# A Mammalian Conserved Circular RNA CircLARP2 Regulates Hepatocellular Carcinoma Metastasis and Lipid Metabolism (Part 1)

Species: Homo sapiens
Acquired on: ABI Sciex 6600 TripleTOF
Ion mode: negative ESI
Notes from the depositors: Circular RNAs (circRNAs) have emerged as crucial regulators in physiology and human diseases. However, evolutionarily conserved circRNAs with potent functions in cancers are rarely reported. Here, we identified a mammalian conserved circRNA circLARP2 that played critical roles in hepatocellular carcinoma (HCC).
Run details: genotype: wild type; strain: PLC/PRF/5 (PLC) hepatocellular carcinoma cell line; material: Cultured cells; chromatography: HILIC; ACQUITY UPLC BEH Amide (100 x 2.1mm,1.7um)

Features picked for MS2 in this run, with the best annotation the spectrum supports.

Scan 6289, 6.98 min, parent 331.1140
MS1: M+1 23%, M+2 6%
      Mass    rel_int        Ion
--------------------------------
    41.997         47
    78.960        117
    93.045         70  C5H5N2-
   136.054         47
   137.032         70
   154.063       1000
   171.006         70
   176.046         47 C8H6N3O2- loss of C4H10N3NaO2
Formula C6H9N3O2, ion [2M+Na-2H]-. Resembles histidine (NC(Cc1cnc[nH]1)C(=O)O) but not peak for peak; possibly an isomer.

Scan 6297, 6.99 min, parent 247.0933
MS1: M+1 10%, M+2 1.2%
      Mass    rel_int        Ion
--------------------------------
    42.002        104
    73.041         57 C2H5N2O- loss of C7H10O5
    74.026        923 C2H4NO2- loss of C7H11NO4
    82.033        270
    84.045        243 C4H6NO- loss of C5H9NO5
    85.040        200 C3H5N2O- loss of C6H10O5
    98.064         71
   102.055        338 C4H8NO2- loss of C5H7NO4
   112.029         46
   113.038        294
   113.071         63
   115.088        101 C5H11N2O- loss of C4H4O5
   118.050        292 C4H8NO3- loss of C5H7NO3
   123.058         57
   128.035       1000 C5H6NO3- loss of C4H9NO3
   139.053         72
   141.068        817
   146.052         77
   159.076        105
   167.045         85 C7H7N2O3- loss of C2H8O3
   185.057        139 C7H9N2O4- loss of C2H6O2
Ion formula C9H15N2O6-; adduct and structure open. Class: Carboxylic acids and derivatives.

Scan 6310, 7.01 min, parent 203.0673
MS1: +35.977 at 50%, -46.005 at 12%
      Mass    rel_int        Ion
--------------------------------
    71.016        500
    72.992       1000 C2HO3- loss of C5H10N2O2
    74.024        250 C2H4NO2- loss of C5H7NO3
   113.035        250 C4H5N2O2- loss of C3H6O3
   115.000        250
Ion formula C7H11N2O5-; adduct and structure open. This ion alone may not settle the call.

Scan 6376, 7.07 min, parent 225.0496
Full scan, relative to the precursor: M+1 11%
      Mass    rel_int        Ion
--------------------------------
    59.016        514
    72.010        992 C2H2NO2- loss of C5H8NNaO3
    74.026        171 C2H4NO2- loss of C5H6NNaO3
    81.040        171
    84.044        343 C2H7NNaO- loss of C5H3NO4
    87.004        171
    93.036        343 C6H5O- loss of CH5N2NaO4
    98.997        171
   100.040        171 C4H6NO2- loss of C3H4NNaO3
   110.074       1000
   120.010        171
   127.043        171
   127.054        343
   128.035        343 C5H6NO3- loss of C2H4NNaO2
   130.049        171
   135.056        171
   137.032        171 C4H6N2NaO2- loss of C3H4O3
   149.026        171
   150.018        514 C5H5NNaO3- loss of C2H5NO2
   152.017        171
   152.028        343
   154.062        686
   157.064        171
   179.042        343
   181.061        514 C6H10N2NaO3- loss of CO2
   207.032        171
Ion formula C7H10N2NaO5-; adduct and structure open. Class: Carboxylic acids and derivatives. This ion alone may not settle the call.

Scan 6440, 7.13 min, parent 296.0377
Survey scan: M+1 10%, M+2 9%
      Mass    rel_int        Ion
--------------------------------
    42.000         60     CNO-
    74.008        122  C2H4NS-
    74.026         74 C2H4NO2-
    74.033         45
    78.958        331
    85.042        240 C3H5N2O-
    86.024         77 C3H4NO2-
    97.041        176 C4H5N2O- loss of C4H9NO4S2
    99.056         87 C4H7N2O- loss of C4H7NO4S2
   100.005         75 C3H2NO3- loss of C5H12N2O2S2
   102.000        260
   120.010        671
   131.030         45
   143.048        321
   175.018       1000 C5H7N2O3S- loss of C3H7NO2S
   177.039        142
Ion formula C8H14N3O5S2-; adduct and structure open.

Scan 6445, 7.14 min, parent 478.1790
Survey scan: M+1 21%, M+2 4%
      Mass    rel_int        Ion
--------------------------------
    83.024         56 C3H3N2O-
   113.038         42
   143.048         42
   161.056         42 C5H9N2O4-
   171.037         42
   179.049        124  C13H7O-
   196.072        212 C8H10N3O3-
   197.055         56
   211.037        110 C8H7N2O5-
   213.101         42
   225.053         42 C9H9N2O5-
   228.062        108 C8H10N3O5-
   241.048        154 C9H9N2O6-
   245.092         42 C13H13N2O3-
   258.076        237
   271.110         56 C15H15N2O3-
   275.095         88
   328.122        246
   340.126         56
   341.099         56 C14H17N2O8- loss of C3H11N3O3
   358.136       1000
   359.144         56
   388.155         56
   391.148         42 C14H23N4O9- loss of C3H5NO2
   448.152         42
   460.181         69
   461.152         56 C17H25N4O11- loss of NH3
   478.180        578 C17H28N5O11- precursor
C17H28N5O11-; most likely C17H29N5O11 as [M-H]-. No structure assigned.

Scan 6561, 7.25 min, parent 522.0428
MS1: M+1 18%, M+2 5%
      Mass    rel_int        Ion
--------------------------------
    78.958        236     O3P-
   158.924        165
   192.993         65
   243.027        553
   254.948       1000
   272.959        328
   328.043        294
   408.011        778
   426.021        124 C10H14N5O10P2- loss of C5H4O2
C15H18N5O12P2-; most likely C15H19N5O12P2 as [M-H]-. No structure assigned. Class: Purine nucleotides.
Structure candidates for C15H19N5O12P2 [M-H]-, most likely first: Nc1ncnc2c1ncn2C1OC(COP(=O)(O)OP(=O)(O)OCC2C=CC(=O)O2)C(O)C1O (in silico) 0.16 | none of these 0.84

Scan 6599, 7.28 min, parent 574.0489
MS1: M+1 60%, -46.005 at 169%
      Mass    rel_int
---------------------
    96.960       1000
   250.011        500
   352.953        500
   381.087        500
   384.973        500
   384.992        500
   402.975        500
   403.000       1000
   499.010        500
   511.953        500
No annotation.

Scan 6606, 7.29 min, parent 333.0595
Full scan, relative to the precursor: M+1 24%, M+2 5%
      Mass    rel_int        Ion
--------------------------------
    78.960        374     O3P-
    96.973         67
   152.996       1000 C3H6O5P- loss of C6H12O6
   171.012        110
   241.016        707
   259.022         67 C6H12O9P- loss of C3H6O2
   333.060        473 C9H18O11P- precursor
C9H18O11P-; most likely C9H19O11P as [M-H]-. No structure assigned. Class: Glycerophospholipids.
Structure candidates for C9H19O11P [M-H]-, most likely first: Glycerylphosphoinositol, O=P(O)(OCC(O)CO)OC1C(O)C(O)C(O)C(O)C1O 0.49 | O=P(O)(OCC(O)CO)OC1OC(CO)C(O)C(O)C1O 0.07 | O=P(O)(OC(CO)CO)OC1C(O)C(O)C(O)C(O)C1O (in silico) 0.03 | none of these 0.41

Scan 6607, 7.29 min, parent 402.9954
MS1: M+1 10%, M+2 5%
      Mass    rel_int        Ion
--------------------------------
    78.959        646 O3P- metaphosphate
    96.969         62 H2O4P- dihydrogen phosphate
   111.020        463 C4H3N2O2- (*n1ccc(=O)[nH]c1=O)
   158.925       1000
   192.991         44 C5H6O6P-
   272.957        273
   290.964         52
   305.020        120 C9H10N2O8P- (*P(=O)(O)OCC1OC(n2ccc(=O)[nH]c2=O)C(O)C1O)
   323.023         81
   384.981        155
   402.991        213 C9H13N2O12P2- precursor
[M-H]- of Uridine 5'-diphosphate (C9H14N2O12P2); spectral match. O=c1ccn(C2OC(COP(=O)(O)OP(=O)(O)O)C(O)C2O)c(=O)[nH]1. Class: Pyrimidine nucleotides. Possibly an in-source product of 6599.

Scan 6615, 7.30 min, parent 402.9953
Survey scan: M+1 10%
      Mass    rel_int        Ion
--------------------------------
    78.960        766 O3P- metaphosphate
    96.972         64
   111.021        530
   158.927       1000
   192.993         44 C4H7N2O3P2-
   272.962        274
   290.969         43 C5H9O10P2- (*C1OC(COP(=O)(O)OP(=O)(O)O)C(O)C1O)
   305.022        113
   323.033         80
   384.989        194
   402.997        147 C9H13N2O12P2- precursor
Neutral formula C9H14N2O12P2 ([M-H]-); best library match Uridine 5'-diphosphate, SMILES O=c1ccn(C2OC(COP(=O)(O)OP(=O)(O)O)C(O)C2O)c(=O)[nH]1. Belongs to Nucleosides, nucleotides, and analogues > Pyrimidine nucleotides. May be an in-source fragment of 6599.

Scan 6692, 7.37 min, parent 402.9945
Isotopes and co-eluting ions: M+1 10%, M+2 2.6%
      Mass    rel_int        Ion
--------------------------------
    78.960        647 O3P- metaphosphate
    96.972         71
   111.022        614 C2H8O3P-
   158.929       1000
   272.961        265
   290.974         43
   305.022         94
   323.036         61
   384.992        190
C9H14N2O12P2, seen as [M-H]-. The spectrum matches Uridine 5'-diphosphate, O=c1ccn(C2OC(COP(=O)(O)OP(=O)(O)O)C(O)C2O)c(=O)[nH]1 (MSI level 2).

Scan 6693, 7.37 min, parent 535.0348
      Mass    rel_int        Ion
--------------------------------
    78.962        188
    96.969         49   H2O4P-
   111.018        155
   158.927        369
   211.000         72
   272.964         85
   305.015         51
   323.025       1000 C10H11O12-
   384.978        147
   403.002         69
C14H21N2O16P2-; most likely C14H22N2O16P2 as [M-H]-. No structure assigned. Class: Pyrimidine nucleotides.
Structure candidates for C14H22N2O16P2 [M-H]-, most likely first: UDP-xylose, O=c1nc(O)ccn1C1OC(COP(=O)(O)OP(=O)(O)OC2OCC(O)C(O)C2O)C(O)C1O 0.30 | O=c1ccn(C2OC(COP(=O)(O)OP(=O)(O)OC3OC(CO)C(O)C3O)C(O)C2O)c(=O)[nH]1 0.21 | Uridine 5'-(alpha-apio-furanosyl pyrophosphate), O=c1ccn(C2OC(COP(=O)(O)OP(=O)(O)OC3OCC(O)(CO)C3O)C(O)C2O)c(=O)[nH]1 0.07 | O=c1ccn(C2OC(COP(=O)(O)OP(=O)(O)OCC3OC(O)C(O)C3O)C(O)C2O)c(=O)[nH]1 0.03 | none of these 0.39

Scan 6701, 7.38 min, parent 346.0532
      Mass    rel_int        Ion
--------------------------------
    78.962       1000
    96.972        289
   134.050        169
   150.980         44 C3H4O5P- loss of C7H9N5O2
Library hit: adenosine 5'-monophosphate; C10H14N5O7P; [M-H]-; Nc1ncnc2c1ncn2C1OC(COP(=O)(O)O)C(O)C1O. Alternative with the same formula: 3'-AMP (Nc1ncnc2c1ncn2C1OC(CO)C(OP(=O)(O)O)C1O). Compound class: Purine nucleotides.

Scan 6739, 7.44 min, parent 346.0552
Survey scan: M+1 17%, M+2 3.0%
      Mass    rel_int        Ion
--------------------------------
    78.958       1000     O3P-
    96.971        281   H2O4P-
   134.047        110
   150.980         40 C3H4O5P- loss of C7H9N5O2
   346.055         60 C10H13N5O7P- precursor
C10H14N5O7P, seen as [M-H]-. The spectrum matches adenosine 5'-monophosphate, Nc1ncnc2c1ncn2C1OC(COP(=O)(O)O)C(O)C1O (MSI level 2). The spectrum does not separate it from 3'-AMP (Nc1ncnc2c1ncn2C1OC(CO)C(OP(=O)(O)O)C1O). Compound class: Nucleosides, nucleotides, and analogues / Purine nucleotides.

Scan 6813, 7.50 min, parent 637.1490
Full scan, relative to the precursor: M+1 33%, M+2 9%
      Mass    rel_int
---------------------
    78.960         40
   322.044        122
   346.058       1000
C21H30N6O15P-; most likely C21H31N6O15P as [M-H]-. No structure assigned. Class: Purine nucleotides.
Structure candidates for C21H31N6O15P [M-H]-, most likely first: CC(=O)NC1C(O)CC(OP(=O)(O)OCC2OC(n3cnc4c(N)ncnc43)C(O)C2O)(C(=O)O)OC1C(O)C(O)CO (in silico) 0.17 | none of these 0.83

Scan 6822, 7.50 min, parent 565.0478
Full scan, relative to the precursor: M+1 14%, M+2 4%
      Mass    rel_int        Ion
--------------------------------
   323.025       1000
   384.983         57 C9H11N2O11P2- loss of C6H12O6
   565.043        310 C15H23N2O17P2- precursor
Putatively Uridine diphosphate glucose (C15H24N2O17P2, [M-H]-): O=c1ccn(C2OC(COP(=O)(O)OP(=O)(O)OC3OC(CO)C(O)C(O)C3O)C(O)C2O)c(=O)[nH]1 Isomers are not excluded. Class: Pyrimidine nucleotides.

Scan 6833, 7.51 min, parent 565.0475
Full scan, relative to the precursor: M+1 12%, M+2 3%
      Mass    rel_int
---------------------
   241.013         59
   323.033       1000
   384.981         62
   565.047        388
[M-H]- of Uridine diphosphate glucose (C15H24N2O17P2); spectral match. O=c1ccn(C2OC(COP(=O)(O)OP(=O)(O)OC3OC(CO)C(O)C(O)C3O)C(O)C2O)c(=O)[nH]1 Stereochemistry is not determined.
